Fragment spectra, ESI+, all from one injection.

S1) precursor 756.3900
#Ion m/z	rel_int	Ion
229.1543	2.9	C11H21N2O3+
292.1281	1.2
336.1531	3.8
441.2110	1.1
459.2230	3.4
548.3049	1.2
556.2750	10.9	C34H37FN2O4+•
595.3215	6.0
611.3223	1.5
613.2924	5.1	C34H38FN6O4+
639.3102	2.6
657.3226	25.9
712.3618	1.1	C39H47FN7O5+ (C2H4O lost)
756.3909	100.0	C41H51FN7O6+ (precursor)
ID: Precursor ion composition C41H51FN7O6+; no structure assigned. tR 2.9 min.

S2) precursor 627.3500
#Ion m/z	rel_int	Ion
86.0966	38.8	C5H12N+
120.0810	20.1	C8H10N+
127.0866	30.0	C6H11N2O+
155.0816	91.2	C7H11N2O2+
183.1492	52.3	C10H19N2O+
217.1355	41.1
229.1548	100.0	C11H21N2O3+
286.1765	22.6	C13H24N3O4+
337.2227	29.7
340.1330	26.2	C23H18NO2+
365.2174	19.6	C18H29N4O4+
383.2292	81.5	C18H31N4O5+
512.2849	26.2
627.3506	71.3	C32H47N6O7+ (precursor)
ID: C32H47N6O7+; most likely C32H46N6O7 as [M+H]+. No structure assigned. Likely class: Polypeptides. tR 2.8 min.
Ranked candidates for C32H46N6O7 [M+H]+: Isoleucine, L-prolyl-phenylalanyl-prolylglycyl-prolyl-, CCC(C)C(NC(=O)C1CCCN1C(=O)CNC(=O)C1CCCN1C(=O)C(Cc1ccccc1)NC(=O)C1CCCN1)C(=O)O 0.14; CC(C)CC(NC(=O)C1CCCN1C(=O)CNC(=O)C1CCCN1C(=O)C(N)Cc1ccccc1)C(=O)N1CCCC1C(=O)O (in silico) 0.05; CCC(C)C(NC(=O)C1CCCN1C(=O)CNC(=O)C1CCCN1C(=O)C(N)Cc1ccccc1)C(=O)N1CCCC1C(=O)O (in silico) 0.03; none of these 0.78

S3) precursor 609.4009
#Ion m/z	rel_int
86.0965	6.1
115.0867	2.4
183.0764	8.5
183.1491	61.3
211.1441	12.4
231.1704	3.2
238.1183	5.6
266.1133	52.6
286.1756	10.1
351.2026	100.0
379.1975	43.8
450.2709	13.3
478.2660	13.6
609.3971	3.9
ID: No confident match or formula. tR 2.9 min.

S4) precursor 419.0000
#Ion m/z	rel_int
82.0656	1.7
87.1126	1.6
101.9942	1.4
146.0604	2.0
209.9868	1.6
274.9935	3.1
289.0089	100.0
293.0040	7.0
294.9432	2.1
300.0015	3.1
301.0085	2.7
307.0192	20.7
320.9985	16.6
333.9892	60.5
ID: No confident match or formula. tR 3.8 min.

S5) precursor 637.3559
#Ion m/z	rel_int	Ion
86.0965	19.0	C5H12N+
98.0601	6.9	C5H8NO+
126.0550	8.4	C6H8NO2+
167.1176	3.8
183.1493	25.1	C10H19N2O+
195.1129	7.3	C10H15N2O2+
211.1441	20.4	C11H19N2O2+
233.1491	4.3	C10H21N2O4+
308.1595	4.0
308.1964	13.0	C16H26N3O3+
312.1915	4.8	C15H26N3O4+
330.2021	14.9	C15H28N3O5+
409.2435	3.8
427.2552	100.0	C20H35N4O6+
ID: C30H49N6O9+; most likely C30H48N6O9 as [M+H]+. No structure assigned. Likely class: Polypeptides. tR 2.9 min.
Ranked candidates for C30H48N6O9 [M+H]+: CCC(C)C(NC(=O)C1CCCN1C(=O)C1CCCN1C(=O)C(NC(=O)C1CCC(=O)N1)C(C)C)C(=O)NC(C(=O)O)C(C)O (in silico) 0.07; CC(C)CC(NC(=O)C1CCCN1C(=O)C1CCCN1C(=O)C(NC(=O)C1CCC(=O)N1)C(C)C)C(=O)NC(C(=O)O)C(C)O (in silico) 0.07; none of these 0.86

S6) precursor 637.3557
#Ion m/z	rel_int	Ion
86.0966	20.9	C5H12N+
98.0602	7.2	C5H8NO+
126.0548	9.7	C6H8NO2+
183.1492	29.6	C10H19N2O+
195.1127	9.2	C10H15N2O2+
211.1442	25.2	C11H19N2O2+
229.1557	5.6	C11H21N2O3+
233.1498	4.7	C10H21N2O4+
308.1603	5.2	C15H22N3O4+
308.1967	13.2	C16H26N3O3+
310.2123	5.5	C16H28N3O3+
312.1921	6.5	C15H26N3O4+
330.2023	14.0	C15H28N3O5+
427.2552	100.0	C20H35N4O6+
ID: C30H49N6O9+; most likely C30H48N6O9 as [M+H]+. No structure assigned. Likely class: Polypeptides. tR 2.9 min.
Ranked candidates for C30H48N6O9 [M+H]+: CCC(C)C(NC(=O)C1CCCN1C(=O)C1CCCN1C(=O)C(NC(=O)C1CCC(=O)N1)C(C)C)C(=O)NC(C(=O)O)C(C)O (in silico) 0.07; CC(C)CC(NC(=O)C1CCCN1C(=O)C1CCCN1C(=O)C(NC(=O)C1CCC(=O)N1)C(C)C)C(=O)NC(C(=O)O)C(C)O (in silico) 0.07; none of these 0.86

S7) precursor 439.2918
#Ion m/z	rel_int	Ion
86.0965	58.6	C5H12N+
98.0601	6.1	C5H8NO+
116.0706	32.5	C5H10NO2+
126.0548	4.8	C6H8NO2+
167.1540	1.1
183.1492	83.7	C10H19N2O+
211.1441	100.0	C11H19N2O2+
229.1547	25.5	C11H21N2O3+
255.1705	2.8
296.2334	1.5
324.2280	34.2	C17H30N3O3+
326.2071	13.8	C16H28N3O4+
439.2915	31.6	C22H39N4O5+ (precursor)
ID: C22H39N4O5+; most likely C22H38N4O5 as [M+H]+. No structure assigned. Likely class: Polypeptides. tR 2.6 min.
Ranked candidates for C22H38N4O5 [M+H]+: CC(C)CC(N)C(=O)N1CCCC1C(=O)NC(CC(C)C)C(=O)N1CCCC1C(=O)O (in silico) 0.07; CCC(C)C(N)C(=O)N1CCCC1C(=O)NC(CC(C)C)C(=O)N1CCCC1C(=O)O (in silico) 0.04; CCC(C)C(NC(=O)C1CCCN1C(=O)C(N)CC(C)C)C(=O)N1CCCC1C(=O)O (in silico) 0.03; none of these 0.86

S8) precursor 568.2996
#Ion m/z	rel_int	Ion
84.0446	5.9	C4H6NO+
86.0965	7.3	C5H12N+
169.1337	100.0	C9H17N2O+
186.1240	3.2
195.0771	3.2
197.1286	29.9	C10H17N2O2+
231.1702	3.3
241.0819	4.4	C10H13N2O5+
255.0970	4.6	C11H15N2O5+
292.1283	2.8
328.2231	32.3	C16H30N3O4+
338.1346	24.4	C15H20N3O6+
409.2077	14.1	C19H29N4O6+
437.2043	8.2	C20H29N4O7+
ID: C26H42N5O9+; most likely C26H41N5O9 as [M+H]+. No structure assigned. Likely class: Polypeptides. tR 2.6 min.
Ranked candidates for C26H41N5O9 [M+H]+: CC(C)CC(NC(=O)C(NC(=O)C1CCCN1C(=O)C(CCC(=O)O)NC(=O)C1CCC(=O)N1)C(C)C)C(=O)O (in silico) 0.08; CCC(C)C(NC(=O)C(NC(=O)C1CCCN1C(=O)C(CCC(=O)O)NC(=O)C1CCC(=O)N1)C(C)C)C(=O)O (in silico) 0.03; none of these 0.89

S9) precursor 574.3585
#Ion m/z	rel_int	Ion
86.0966	0.8
138.0528	0.7
154.0841	1.5
230.1587	0.6
233.1265	0.8
251.1367	5.1	C11H20N2NaO3+
318.2151	5.9
346.2114	1.5
348.1901	1.6	C16H27N3NaO4+
364.2212	15.7	C17H31N3NaO4+
460.2898	1.9	C22H39N5NaO4+
461.2217	0.8
461.2736	38.3	C22H38N4NaO5+
574.3583	100.0	C28H49N5NaO6+ (precursor)
ID: C28H49N5NaO6+; most likely C28H49N5O6 as [M+Na]+. No structure assigned. tR 3.2 min.
Ranked candidates for C28H49N5O6 [M+Na]+: CCC(C)C(N)C(=O)N1CCCC1C(=O)NC(C(=O)N1CCCC1C(=O)NC(C(=O)O)C(C)CC)C(C)CC (in silico) 0.14; CC(C)CC(N)C(=O)N1CCCC1C(=O)NC(CC(C)C)C(=O)N1CCCC1C(=O)NC(CC(C)C)C(=O)O 0.07; none of these 0.79

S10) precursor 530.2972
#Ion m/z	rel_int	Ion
86.0965	5.6	C5H12N+
120.0808	36.5	C8H10N+
127.0866	39.7	C6H11N2O+
155.0815	58.7	C7H11N2O2+
183.1493	8.4	C10H19N2O+
217.1337	29.4	C13H17N2O+
229.1547	100.0	C11H21N2O3+
245.1284	17.9	C14H17N2O2+
286.1758	37.8	C13H24N3O4+
302.1495	6.7	C16H20N3O3+
383.2290	32.7	C18H31N4O5+
393.2136	6.0	C19H29N4O5+
512.2876	4.9	C27H38N5O5+ (H2O lost)
530.2972	62.1	C27H40N5O6+ (precursor)
ID: C27H40N5O6+; most likely C27H39N5O6 as [M+H]+. No structure assigned. Likely class: Polypeptides. tR 2.8 min.
Ranked candidates for C27H39N5O6 [M+H]+: CCC(C)C(NC(=O)C1CCCN1C(=O)CNC(=O)C1CCCN1C(=O)C(N)Cc1ccccc1)C(=O)O 0.30; CC(C)CC(NC(=O)C1CCCN1C(=O)CNC(=O)C1CCCN1C(=O)C(N)Cc1ccccc1)C(=O)O (in silico) 0.07; none of these 0.63

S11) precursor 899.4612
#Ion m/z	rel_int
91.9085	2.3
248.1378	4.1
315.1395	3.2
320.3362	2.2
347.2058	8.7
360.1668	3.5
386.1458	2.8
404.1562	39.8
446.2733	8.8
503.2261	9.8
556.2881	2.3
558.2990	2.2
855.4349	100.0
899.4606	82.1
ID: Unassigned. tR 3.0 min.

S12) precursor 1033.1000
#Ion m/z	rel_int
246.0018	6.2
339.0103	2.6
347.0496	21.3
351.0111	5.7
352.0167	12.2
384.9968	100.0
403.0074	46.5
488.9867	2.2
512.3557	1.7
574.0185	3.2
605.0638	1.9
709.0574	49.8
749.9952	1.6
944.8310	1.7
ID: No confident match or formula. tR 3.8 min.

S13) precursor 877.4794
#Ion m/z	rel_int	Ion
168.9195	1.5
347.2066	7.2
446.2736	19.1
481.2431	2.1
492.2779	3.0
589.3353	7.6
686.3849	22.1	C32H53N7NaO8+
730.4130	5.9
833.4526	34.4	C41H62N8NaO9+ (C2H4O lost)
877.4798	100.0	C43H66N8NaO10+ (precursor)
ID: C43H66N8NaO10+; most likely C43H66N8O10 as [M+Na]+. No structure assigned. Likely class: Polypeptides. tR 3.1 min.
Ranked candidates for C43H66N8O10 [M+Na]+: CC(C)C(NC(=O)C(NC(=O)C1CCCN1C(=O)C(N)C(C)O)C(C)C)C(=O)NC(C(=O)N1CCCC1C(=O)N1CCCC1C(=O)NC(Cc1ccccc1)C(=O)O)C(C)C 0.48; none of these 0.52

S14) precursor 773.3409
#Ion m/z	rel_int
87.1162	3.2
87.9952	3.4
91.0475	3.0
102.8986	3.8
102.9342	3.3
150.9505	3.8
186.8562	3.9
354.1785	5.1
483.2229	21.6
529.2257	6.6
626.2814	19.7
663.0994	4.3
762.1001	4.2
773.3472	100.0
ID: Not annotated. tR 2.8 min.

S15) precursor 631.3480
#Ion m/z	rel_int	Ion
86.0965	15.8	C5H12N+
120.0808	16.5	C8H10N+
127.0866	44.1	C6H11N2O+
155.0815	40.8	C7H11N2O2+
183.1492	100.0	C10H19N2O+
211.1441	57.1	C11H19N2O2+
217.1338	12.0	C13H17N2O+
229.0974	23.2	C13H13N2O2+
284.1393	15.1	C16H18N3O2+
302.1495	7.9	C16H20N3O3+
312.1909	9.0
330.2022	70.7	C15H28N3O5+
512.2857	8.6	C27H38N5O5+
631.3456	9.6	C31H47N6O8+ (precursor)
ID: C31H47N6O8+; most likely C31H46N6O8 as [M+H]+. No structure assigned. Likely class: Polypeptides. tR 2.6 min.

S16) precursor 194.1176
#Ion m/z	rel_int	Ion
107.0493	3.1	C7H7O+ (C4H9NO lost)
120.0444	4.2	C7H6NO+ (C4H10O lost)
130.0170	1.4
135.0441	55.9	C8H7O2+ (C3H9N lost)
152.9475	0.7
166.0318	3.5
170.9574	0.9
194.1176	100.0	C11H16NO2+ (precursor)
ID: Ion formula C11H16NO2+; adduct and structure open. tR 3.5 min.

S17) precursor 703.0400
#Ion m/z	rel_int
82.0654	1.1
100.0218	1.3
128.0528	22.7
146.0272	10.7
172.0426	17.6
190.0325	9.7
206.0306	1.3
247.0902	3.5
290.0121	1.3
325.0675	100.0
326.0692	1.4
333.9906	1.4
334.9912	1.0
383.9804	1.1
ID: Not annotated. tR 3.8 min.

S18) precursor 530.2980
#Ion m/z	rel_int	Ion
86.0965	17.7	C5H12N+
120.0808	36.0	C8H10N+
127.0866	49.9	C6H11N2O+
155.0815	81.4	C7H11N2O2+
183.1492	34.1	C10H19N2O+
211.1441	9.8	C11H19N2O2+
217.1337	34.3	C13H17N2O+
229.1547	100.0	C11H21N2O3+
245.1285	24.5	C14H17N2O2+
286.1758	41.9	C13H24N3O4+
337.2227	18.4	C17H29N4O3+
365.2186	10.6	C18H29N4O4+
383.2290	34.5	C18H31N4O5+
530.2976	81.9	C27H40N5O6+ (precursor)
ID: C27H40N5O6+; most likely C27H39N5O6 as [M+H]+. No structure assigned. Likely class: Polypeptides. tR 2.7 min.
Ranked candidates for C27H39N5O6 [M+H]+: CCC(C)C(NC(=O)C1CCCN1C(=O)CNC(=O)C1CCCN1C(=O)C(N)Cc1ccccc1)C(=O)O 0.30; CC(C)CC(NC(=O)C1CCCN1C(=O)CNC(=O)C1CCCN1C(=O)C(N)Cc1ccccc1)C(=O)O (in silico) 0.07; none of these 0.63

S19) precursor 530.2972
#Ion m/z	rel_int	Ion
120.0808	12.1	C8H10N+
127.0865	30.1	C6H11N2O+
155.0815	31.8	C7H11N2O2+
183.1492	3.8
217.1337	3.4
229.1547	100.0	C11H21N2O3+
245.1281	2.5
274.1547	2.8
284.1394	3.8
302.1494	6.0	C16H20N3O3+
371.2082	1.9
376.2232	5.8	C20H30N3O4+
399.2021	1.6
530.2974	3.7	C27H40N5O6+ (precursor)
ID: C27H40N5O6+; most likely C27H39N5O6 as [M+H]+. No structure assigned. Likely class: Polypeptides. tR 2.8 min.
Ranked candidates for C27H39N5O6 [M+H]+: CCC(C)C(NC(=O)C1CCCN1C(=O)C(Cc1ccccc1)NC(=O)C1CCCN1C(=O)CN)C(=O)O 0.49; CC(C)CC(NC(=O)C1CCCN1C(=O)C(Cc1ccccc1)NC(=O)C1CCCN1C(=O)CN)C(=O)O 0.21; none of these 0.30

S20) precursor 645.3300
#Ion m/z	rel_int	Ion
86.0965	100.0	C5H12N+
104.0529	41.4	C4H10NS+
181.0973	29.2	C9H13N2O2+
199.1074	17.3	C9H15N2O3+
207.0998	16.0	C8H11N6O+
209.0922	44.4	C10H13N2O3+
217.1371	42.7	C10H21N2OS+
229.1002	13.8	C10H17N2O2S+
243.1345	11.7	C11H19N2O4+
264.1340	20.1	C13H18N3O3+
340.1330	75.4
425.2218	55.5
510.2398	19.2	C23H36N5O6S+
645.3242	13.3	C28H49N6O9S+ (precursor)
ID: C28H49N6O9S+; most likely C28H48N6O9S as [M+H]+. No structure assigned. Likely class: Polypeptides. tR 2.7 min.
Ranked candidates for C28H48N6O9S [M+H]+: CCC(C)C(NC(=O)C(CCSC)NC(=O)C1CCCN1C(=O)C(N)CCC(=O)O)C(=O)NCC(=O)NC(C(=O)O)C(C)C 0.30; CSCCC(NC(=O)C1CCCN1C(=O)C(N)CCC(=O)O)C(=O)NC(CC(C)C)C(=O)NCC(=O)NC(C(=O)O)C(C)C (in silico) 0.06; none of these 0.64

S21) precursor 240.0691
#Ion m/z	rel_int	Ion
103.0214	7.2	C4H7OS+
120.0445	8.3	C7H6NO+
162.0376	1.0
178.0322	6.0	C9H8NOS+ (C2H6O2 lost)
190.0321	100.0	C10H8NOS+ (CH6O2 lost)
192.0478	1.2
208.0429	20.8	C10H10NO2S+ (CH4O lost)
222.0583	14.5	C11H12NO2S+ (H2O lost)
240.0687	15.9	C11H14NO3S+ (precursor)
ID: C11H14NO3S+; most likely C11H13NO3S as [M+H]+. No structure assigned. tR 3.6 min.
Ranked candidates for C11H13NO3S [M+H]+: COC(O)C1CSC(c2ccccc2O)=N1 (in silico) 0.09; COCC1(O)CSC(c2ccccc2O)=N1 (in silico) 0.04; COC1(CO)CSC(c2ccccc2O)=N1 (in silico) 0.03; COC1SC(c2ccccc2O)=NC1CO (in silico) 0.03; none of these 0.81

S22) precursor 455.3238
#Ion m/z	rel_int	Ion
86.0965	100.0	C5H12N+
98.0601	2.9
183.1492	52.3	C10H19N2O+
197.1279	5.5	C10H17N2O2+
211.1441	43.6	C11H19N2O2+
225.1253	2.0
229.1550	3.2
231.1705	5.9	C11H23N2O3+
245.1862	9.8	C12H25N2O3+
310.2117	4.7	C16H28N3O3+
324.2279	6.6	C17H30N3O3+
338.2078	3.5
342.2390	23.3	C17H32N3O4+
455.3220	21.2	C23H43N4O5+ (precursor)
ID: C23H43N4O5+; most likely C23H42N4O5 as [M+H]+. No structure assigned. tR 3.0 min.
Ranked candidates for C23H42N4O5 [M+H]+: CC(C)CC(N)C(=O)N1CCCC1C(=O)NC(CC(C)C)C(=O)NC(CC(C)C)C(=O)O 0.09; CCC(C)C(N)C(=O)N1CCCC1C(=O)NC(C(=O)NC(C(=O)O)C(C)CC)C(C)CC (in silico) 0.04; none of these 0.87

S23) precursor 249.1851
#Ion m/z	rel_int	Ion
84.9598	3.2
85.1011	1.9	C6H13+
125.9860	0.5
137.0598	32.9	C8H9O2+
143.9967	2.0
147.0804	0.5
151.0756	4.9	C9H11O2+ (C7H14 lost)
161.0962	2.0	C11H13O+ (C5H12O lost)
165.0911	35.1	C10H13O2+ (C6H12 lost)
190.0319	4.2
207.1378	2.3	C13H19O2+ (C3H6 lost)
208.1459	2.9
221.1538	38.8	C14H21O2+ (C2H4 lost)
249.1849	100.0	C16H25O2+ (precursor)
ID: Ion formula C16H25O2+; adduct and structure open. tR 3.6 min.

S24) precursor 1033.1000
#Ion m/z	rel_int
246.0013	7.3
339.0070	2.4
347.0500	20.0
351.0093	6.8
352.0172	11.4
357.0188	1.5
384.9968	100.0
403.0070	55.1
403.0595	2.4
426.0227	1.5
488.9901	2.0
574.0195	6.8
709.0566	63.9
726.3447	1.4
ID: No confident match or formula. tR 3.8 min.

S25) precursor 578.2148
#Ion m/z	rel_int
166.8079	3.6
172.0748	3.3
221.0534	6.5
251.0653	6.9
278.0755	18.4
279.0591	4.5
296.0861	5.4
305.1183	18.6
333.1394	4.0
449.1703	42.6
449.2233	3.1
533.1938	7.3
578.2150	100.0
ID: Unknown. tR 3.9 min.

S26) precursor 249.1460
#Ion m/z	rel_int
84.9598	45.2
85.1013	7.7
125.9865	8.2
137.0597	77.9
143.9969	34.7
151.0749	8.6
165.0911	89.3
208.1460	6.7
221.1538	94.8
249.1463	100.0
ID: No annotation. tR 3.9 min.

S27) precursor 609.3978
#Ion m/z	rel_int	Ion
86.0966	35.6	C5H12N+
98.0602	4.4	C5H8NO+
126.0553	2.8
183.1493	94.0	C10H19N2O+
189.1234	12.3	C8H17N2O3+
211.1442	89.7	C11H19N2O2+
286.1759	100.0	C13H24N3O4+
306.2177	6.3	C17H28N3O2+
324.2282	11.6	C17H30N3O3+
399.2607	9.3	C19H35N4O5+
421.2832	4.3
496.3144	3.7
534.3660	3.4
609.3975	39.7	C30H53N6O7+ (precursor)
ID: C30H53N6O7+; most likely C30H52N6O7 as [M+H]+. No structure assigned. Likely class: Polypeptides. tR 2.9 min.

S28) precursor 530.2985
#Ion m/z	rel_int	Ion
116.0707	2.2
120.0809	13.1	C8H10N+
127.0866	27.1	C6H11N2O+
155.0816	30.8	C7H11N2O2+
183.1494	4.4	C10H19N2O+
217.1330	3.7
229.1548	100.0	C11H21N2O3+
245.1286	3.1
274.1566	1.5
284.1395	3.3
302.1491	5.9	C16H20N3O3+
376.2231	3.9
399.2036	1.6
530.3016	3.4	C27H40N5O6+ (precursor)
ID: C27H40N5O6+; most likely C27H39N5O6 as [M+H]+. No structure assigned. Likely class: Polypeptides. tR 2.9 min.
Ranked candidates for C27H39N5O6 [M+H]+: CCC(C)C(NC(=O)C1CCCN1C(=O)C(Cc1ccccc1)NC(=O)C1CCCN1C(=O)CN)C(=O)O 0.49; CC(C)CC(NC(=O)C1CCCN1C(=O)C(Cc1ccccc1)NC(=O)C1CCCN1C(=O)CN)C(=O)O 0.21; none of these 0.30

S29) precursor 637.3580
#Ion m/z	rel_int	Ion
86.0965	19.4	C5H12N+
98.0601	6.8	C5H8NO+
126.0550	10.5	C6H8NO2+
167.1180	4.1	C9H15N2O+
183.1492	29.7	C10H19N2O+
195.1129	8.6	C10H15N2O2+
211.1443	22.7	C11H19N2O2+
233.1499	5.5	C10H21N2O4+
308.1603	4.5	C15H22N3O4+
308.1967	12.6	C16H26N3O3+
312.1915	8.2	C15H26N3O4+
330.2021	14.8	C15H28N3O5+
409.2434	3.9
427.2552	100.0	C20H35N4O6+
ID: C30H49N6O9+; most likely C30H48N6O9 as [M+H]+. No structure assigned. Likely class: Polypeptides. tR 2.9 min.
Ranked candidates for C30H48N6O9 [M+H]+: CCC(C)C(NC(=O)C1CCCN1C(=O)C1CCCN1C(=O)C(NC(=O)C1CCC(=O)N1)C(C)C)C(=O)NC(C(=O)O)C(C)O (in silico) 0.07; CC(C)CC(NC(=O)C1CCCN1C(=O)C1CCCN1C(=O)C(NC(=O)C1CCC(=O)N1)C(C)C)C(=O)NC(C(=O)O)C(C)O (in silico) 0.07; none of these 0.86

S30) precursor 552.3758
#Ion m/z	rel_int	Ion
86.0965	28.3	C5H12N+
98.0601	3.1
126.0549	2.7
183.1492	35.6	C10H19N2O+
211.1441	40.5	C11H19N2O2+
229.1547	100.0	C11H21N2O3+
255.1699	1.3
306.2171	2.7
324.2279	12.9	C17H30N3O3+
342.2387	6.9	C17H32N3O4+
421.2809	1.0
439.2909	2.6
552.3754	18.2	C28H50N5O6+ (precursor)
ID: C28H50N5O6+; most likely C28H49N5O6 as [M+H]+. No structure assigned. Likely class: Carboxylic acids and derivatives. tR 3.1 min.
Ranked candidates for C28H49N5O6 [M+H]+: CC(C)CC(N)C(=O)N1CCCC1C(=O)NC(CC(C)C)C(=O)N1CCCC1C(=O)NC(CC(C)C)C(=O)O 0.33; CCC(C)C(N)C(=O)N1CCCC1C(=O)NC(C(=O)N1CCCC1C(=O)NC(C(=O)O)C(C)CC)C(C)CC (in silico) 0.10; none of these 0.57

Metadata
The study covers: Pseudomonas, Bacillus
MS platform: Q Exactive
Study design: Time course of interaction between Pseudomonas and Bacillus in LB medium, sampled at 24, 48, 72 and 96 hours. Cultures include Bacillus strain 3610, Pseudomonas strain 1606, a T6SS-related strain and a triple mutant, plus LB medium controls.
Time: 96 hours
Medium: LB
Dataset: Pseud Bac timecourse
